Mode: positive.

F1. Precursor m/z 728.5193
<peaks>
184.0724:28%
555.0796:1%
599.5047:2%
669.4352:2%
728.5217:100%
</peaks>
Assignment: [M+H]+ of PC 32:3, C40H74NO8P (rule-based lipid annotation). Sum composition; the individual chains are not resolved. Retention time: 5.5 min.
Fragment ions: 184.0724 C9H12O4+• | 599.5047 C39H67O4+ | 728.5217 precursor

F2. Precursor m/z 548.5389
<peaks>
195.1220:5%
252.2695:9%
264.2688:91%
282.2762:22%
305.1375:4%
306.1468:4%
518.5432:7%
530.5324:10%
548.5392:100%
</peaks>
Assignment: The ion is C36H70NO2+. Likely class: Sphingolipids. Estimated probability 1.00. Retention time: 6.8 min.
Fragment ions: 252.2695 C17H34N+ | 264.2688 C18H34N+ | 530.5324 C36H68NO+ (H2O lost) | 548.5392 precursor

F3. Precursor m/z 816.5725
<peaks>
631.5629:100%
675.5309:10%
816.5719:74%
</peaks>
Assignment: Lipid: PS 38:2 (C44H82NO10P, [M+H]+). Retention time: 6.6 min.
Fragment ions: 675.5309 C38H76O7P+ | 816.5719 precursor

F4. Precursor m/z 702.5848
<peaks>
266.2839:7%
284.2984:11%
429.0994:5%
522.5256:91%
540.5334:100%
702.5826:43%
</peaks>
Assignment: Tentative: HexCer 34:0;O2 (C40H79NO8, [M+H]+). Only the total of carbons and double bonds is known. Retention time: 6.5 min.
Fragment ions: 266.2839 C18H36N+ | 522.5256 C34H68NO2+ | 540.5334 C34H70NO3+ | 702.5826 precursor

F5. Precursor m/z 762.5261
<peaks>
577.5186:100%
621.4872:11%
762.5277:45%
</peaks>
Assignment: The ion is C40H77NO10P+. Likely class: Glycerophospholipids. Estimated probability 1.00. Retention time: 6.0 min.
Fragment ions: 577.5186 C37H69O4+ | 621.4872 C34H70O7P+ | 762.5277 precursor

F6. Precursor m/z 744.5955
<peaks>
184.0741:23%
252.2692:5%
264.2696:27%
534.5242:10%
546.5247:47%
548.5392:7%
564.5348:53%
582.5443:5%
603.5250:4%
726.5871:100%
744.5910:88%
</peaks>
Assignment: Level 3: related to HexCer 35:1;O2, with +CH2O (+30.0106 Da). So [M+H]+ of C42H81NO9. The scaffold is a hypothesis. Retention time: 6.6 min.
Fragment ions: 252.2692 C17H34N+ | 264.2696 C18H34N+ | 534.5242 C35H68NO2+ | 546.5247 C36H68NO2+ | 548.5392 C36H70NO2+ | 564.5348 C36H70NO3+

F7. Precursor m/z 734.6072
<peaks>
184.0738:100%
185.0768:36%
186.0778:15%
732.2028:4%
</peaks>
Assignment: [M+H]+ of PC O-33:0, C41H84NO7P (rule-based lipid annotation). Only the total of carbons and double bonds is known. Retention time: 6.1 min.
Fragment ions: 184.0738 C5H15NO4P+

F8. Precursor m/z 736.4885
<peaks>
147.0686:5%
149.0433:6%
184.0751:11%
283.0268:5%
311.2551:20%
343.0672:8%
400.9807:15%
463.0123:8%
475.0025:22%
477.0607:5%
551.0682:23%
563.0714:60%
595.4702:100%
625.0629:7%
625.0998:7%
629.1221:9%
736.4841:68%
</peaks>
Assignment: Precursor ion composition C41H71NO8P+; no structure assigned. Retention time: 5.5 min.

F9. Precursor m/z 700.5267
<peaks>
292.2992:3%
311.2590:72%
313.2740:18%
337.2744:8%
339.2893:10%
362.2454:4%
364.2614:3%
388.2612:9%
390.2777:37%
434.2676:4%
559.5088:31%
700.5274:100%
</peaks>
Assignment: Ion C39H75NO7P+, likely [M+H]+ of C39H74NO7P; structure open. Likely class: Glycerophospholipids. Estimated probability 0.95. Retention time: 6.7 min.
Fragment ions: 292.2992 C20H38N+ | 311.2590 C19H35O3+ | 313.2740 C19H37O3+ | 337.2744 C21H37O3+ | 339.2893 C21H39O3+ | 362.2454 C18H37NO4P+ | 364.2614 C18H39NO4P+ | 388.2612 C20H39NO4P+ | 390.2777 C20H41NO4P+ | 434.2676 C21H41NO6P+ | 559.5088 C37H67O3+ | 700.5274 precursor

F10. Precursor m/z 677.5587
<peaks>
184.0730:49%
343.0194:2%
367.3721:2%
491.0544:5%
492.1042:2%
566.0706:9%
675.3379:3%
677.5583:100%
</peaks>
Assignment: SM 32:0;O2, C37H77N2O6P, [M+H]+; sphingomyelin by its class-specific fragments. Sum composition; the individual chains are not resolved. Retention time: 5.5 min.
Fragment ions: 184.0730 C5H15NO4P+ | 677.5583 precursor

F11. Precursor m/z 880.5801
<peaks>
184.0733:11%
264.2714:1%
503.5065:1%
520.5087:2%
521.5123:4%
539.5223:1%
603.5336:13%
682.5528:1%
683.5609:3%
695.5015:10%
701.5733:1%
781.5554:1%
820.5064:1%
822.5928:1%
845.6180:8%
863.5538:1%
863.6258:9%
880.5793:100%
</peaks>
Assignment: PC 44:11, C52H82NO8P, [M+H]+; phosphatidylcholine by its class-specific fragments. Only the total of carbons and double bonds is known. Retention time: 5.9 min.
Fragment ions: 184.0733 C5H15NO4P+ | 520.5087 C34H66NO2+ | 521.5123 C38H65+ | 539.5223 C38H67O+ | 603.5336 C39H71O4+ | 781.5554 C48H78O6P+ (C4H5NO2 lost) | 880.5793 precursor

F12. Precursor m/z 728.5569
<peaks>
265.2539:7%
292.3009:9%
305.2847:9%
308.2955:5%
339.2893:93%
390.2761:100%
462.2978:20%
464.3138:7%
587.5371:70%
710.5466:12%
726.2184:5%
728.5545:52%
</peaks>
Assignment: Lipid PE O-36:3 (C41H78NO7P, [M+H]+), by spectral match. Retention time: 7.2 min.
Fragment ions: 265.2539 C18H33O+ | 292.3009 C20H38N+ | 305.2847 C21H37O+ | 308.2955 C20H38NO+ | 339.2893 C21H39O3+ | 390.2761 C20H41NO4P+ | 462.2978 C23H45NO6P+ | 728.5545 precursor

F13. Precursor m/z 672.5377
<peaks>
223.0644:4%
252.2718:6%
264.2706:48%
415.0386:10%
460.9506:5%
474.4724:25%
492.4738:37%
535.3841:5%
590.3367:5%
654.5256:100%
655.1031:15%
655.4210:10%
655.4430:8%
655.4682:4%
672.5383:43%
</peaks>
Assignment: Head-group and chain ions give hexosylceramide: HexCer 18:1;O2/14:0, C38H73NO8, [M+H]+. Double-bond positions are not determined. Retention time: 5.5 min.
Fragment ions: 264.2706 C18H34N+ | 492.4738 C36H60+• | 672.5383 precursor

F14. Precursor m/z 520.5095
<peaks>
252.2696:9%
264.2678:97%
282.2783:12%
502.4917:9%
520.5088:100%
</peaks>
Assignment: The ion is C34H66NO2+. Estimated probability 1.00. Retention time: 6.9 min.
Fragment ions: 252.2696 C17H34N+ | 264.2678 C18H34N+ | 282.2783 C18H36NO+ | 520.5088 precursor

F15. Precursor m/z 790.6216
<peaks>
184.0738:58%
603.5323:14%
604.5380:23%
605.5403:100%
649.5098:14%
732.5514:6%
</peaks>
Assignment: The ion is C44H89NO8P+. Likely class: Glycerophospholipids. Estimated probability 0.94. Retention time: 6.0 min.
Fragment ions: 184.0738 C5H15NO4P+ | 732.5514 C40H79NO8P+ (C4H10 lost)

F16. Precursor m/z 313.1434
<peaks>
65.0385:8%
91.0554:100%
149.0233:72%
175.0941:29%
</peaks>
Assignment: Benzyl butyl phthalate, CCCCOC(=O)c1ccccc1C(=O)OCc1ccccc1 or a close isomer (C19H20O4, [M+H]+). Likely class: Benzene and substituted derivatives. Estimated probability 0.96. Retention time: 5.5 min.
Candidates for C19H20O4 [M+H]+, with the chance of each: Benzyl butyl phthalate, CCCCOC(=O)c1ccccc1C(=O)OCc1ccccc1: 42% | not listed: 58%
Fragment ions: 65.0385 C5H5+ | 91.0554 C7H7+ | 149.0233 C8H5O3+

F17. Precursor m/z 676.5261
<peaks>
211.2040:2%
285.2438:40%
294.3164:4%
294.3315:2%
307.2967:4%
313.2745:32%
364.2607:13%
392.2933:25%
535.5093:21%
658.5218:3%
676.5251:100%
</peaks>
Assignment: Ion C37H75NO7P+, likely [M+H]+ of C37H74NO7P; structure open. Likely class: Glycerophospholipids. Estimated probability 0.99. Retention time: 7.1 min.
Fragment ions: 285.2438 C17H33O3+ | 294.3164 C20H40N+ | 313.2745 C19H37O3+ | 364.2607 C18H39NO4P+ | 392.2933 C20H43NO4P+ | 535.5093 C35H67O3+ | 658.5218 C37H73NO6P+ (H2O lost) | 676.5251 precursor

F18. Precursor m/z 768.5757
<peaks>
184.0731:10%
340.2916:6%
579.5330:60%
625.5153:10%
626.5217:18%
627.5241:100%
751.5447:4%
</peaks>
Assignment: Fragments are those of a phosphatidylglycerol (or its isomer BMP). Mass fits PG 34:0, C40H79O10P, as [M+NH4]+. Sum composition; the individual chains are not resolved. Retention time: 6.5 min.
Fragment ions: 579.5330 C37H71O4+ | 625.5153 C34H74O7P+ | 627.5241 C37H71O7+

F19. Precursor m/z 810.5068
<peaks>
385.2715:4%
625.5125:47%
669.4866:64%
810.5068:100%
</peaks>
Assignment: Lipid: PE 42:11 (C47H72NO8P, [M+H]+). Sum composition; the individual chains are not resolved. Retention time: 5.5 min.
Fragment ions: 385.2715 C18H42O6P+ | 810.5068 precursor

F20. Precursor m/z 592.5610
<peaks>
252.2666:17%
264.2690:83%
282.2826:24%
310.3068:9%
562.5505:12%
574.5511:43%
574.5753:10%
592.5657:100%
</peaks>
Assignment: ceramide; Cer 18:1;O2/20:1; C38H73NO3; [M+H]+. Double-bond positions are not determined. Retention time: 7.3 min.
Fragment ions: 264.2690 C18H34N+ | 592.5657 precursor

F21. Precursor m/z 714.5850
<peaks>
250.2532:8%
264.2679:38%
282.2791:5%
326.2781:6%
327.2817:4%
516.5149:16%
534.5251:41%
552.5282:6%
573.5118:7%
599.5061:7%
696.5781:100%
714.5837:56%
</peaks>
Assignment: HexCer 18:1;O2/17:0, C41H79NO8, [M+H]+; hexosylceramide by its class-specific fragments. Retention time: 6.5 min.
Fragment ions: 250.2532 C17H32N+ | 264.2679 C18H34N+ | 282.2791 C18H36NO+ | 516.5149 C35H66NO+ | 534.5251 C35H68NO2+ | 573.5118 C34H69O6+ | 599.5061 C39H67O4+ | 696.5781 C41H78NO7+ (H2O lost) | 714.5837 precursor

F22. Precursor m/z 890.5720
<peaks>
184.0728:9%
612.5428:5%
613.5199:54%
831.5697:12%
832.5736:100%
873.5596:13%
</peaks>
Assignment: The ion is C46H85NO13P+. Likely class: Glycerophospholipids. Estimated probability 0.98. Retention time: 5.8 min.
Fragment ions: 184.0728 C5H15NO4P+ | 613.5199 C40H69O4+ | 832.5736 C44H83NO11P+ (C2H2O2 lost)

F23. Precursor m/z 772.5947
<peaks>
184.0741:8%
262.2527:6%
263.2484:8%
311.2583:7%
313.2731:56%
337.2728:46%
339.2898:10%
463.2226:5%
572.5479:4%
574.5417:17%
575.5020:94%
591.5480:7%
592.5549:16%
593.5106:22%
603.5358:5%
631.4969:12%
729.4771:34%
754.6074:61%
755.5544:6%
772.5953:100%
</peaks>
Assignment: Lipid: MGDG 16:0_18:2 (C43H78O10, [M+NH4]+). Retention time: 6.8 min.
Fragment ions: 262.2527 C18H32N+ | 311.2583 C19H35O3+ | 313.2731 C19H37O3+ | 337.2728 C21H37O3+ | 339.2898 C21H39O3+ | 574.5417 C34H72NO5+ | 575.5020 C37H67O4+ | 591.5480 C42H71O+ | 603.5358 C39H71O4+ | 772.5953 precursor

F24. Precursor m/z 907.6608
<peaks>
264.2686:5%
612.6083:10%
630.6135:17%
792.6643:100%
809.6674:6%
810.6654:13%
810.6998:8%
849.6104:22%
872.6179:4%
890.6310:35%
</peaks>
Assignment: Ion C48H95N2O11S+, likely [M+NH4]+ of C48H91NO11S; structure open. Likely class: Sphingolipids. Estimated probability 0.93. Retention time: 7.0 min.
Fragment ions: 264.2686 C18H34N+ | 612.6083 C42H78NO+ | 810.6654 C44H92NO11+ (C4H3NS lost) | 849.6104 C46H89O11S+ (C2H6N2 lost)

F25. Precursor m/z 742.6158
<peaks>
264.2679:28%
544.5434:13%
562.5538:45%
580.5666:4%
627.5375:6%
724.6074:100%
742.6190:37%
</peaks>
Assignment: Lipid HexCer 37:1;O2 (C43H83NO8, [M+H]+); chains and positions are not fixed. Estimated probability 0.99. Retention time: 7.1 min.
Fragment ions: 264.2679 C18H34N+ | 544.5434 C37H70NO+ | 562.5538 C37H72NO2+ | 580.5666 C37H74NO3+ | 627.5375 C41H71O4+ | 724.6074 C43H82NO7+ (H2O lost) | 742.6190 precursor

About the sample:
Run type: pooled QC
Method: positive ion mode
Title: Metabolomics Workbench ST000667 - GNPS - Diabetic Microvascular Plasma/Tissue Comparison
Repository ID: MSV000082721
